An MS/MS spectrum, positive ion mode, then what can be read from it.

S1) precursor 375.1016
over 25%: m/z 216.1023 [C13H14NO2+], 228.0481 [C13H10NOS+]
up to 25%: m/z 67.0547 [C5H7+], 69.0703 [C5H9+], 79.0545, 81.0702 [C6H9+], 86.0966, 91.0544 [C7H7+], 93.0700 [C7H9+], 95.0493 [C6H7O+], 95.0857 [C7H11+], 97.0650 [C6H9O+], 99.0806 [C6H11O+], 105.0701 [C8H9+], 107.0857 [C8H11+], 109.0650 [C7H9O+], 109.1014 [C8H13+], 114.0552 [C5H8NO2+], 119.0857 [C9H11+], 121.1014, 133.1014 [C10H13+], 135.1170 [C10H15+], 145.1014 [C11H13+], 147.1170 [C11H15+], 182.1179, 204.0480 [C11H10NOS+], 217.1058, 229.0516, 256.0431 [C14H10NO2S+], 263.0917 [C14H15O5+], 274.0536 [C14H12NO3S+], 275.0570, 278.1154, 323.2221, 357.0910 [C18H17N2O4S+ (H2O lost)], 375.1020 [C18H19N2O5S+ precursor]
Annotation?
C18H19N2O5S+ fits the precursor and fragments; [M+H]+ of C18H18N2O5S. Structure not assigned. It comes off at 3.7 min.

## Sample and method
Source: Mus musculus
Instrument: Q Exactive
Sample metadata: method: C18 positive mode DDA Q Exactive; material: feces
Project: Maternal Infant Mouse Antibiotics
Repository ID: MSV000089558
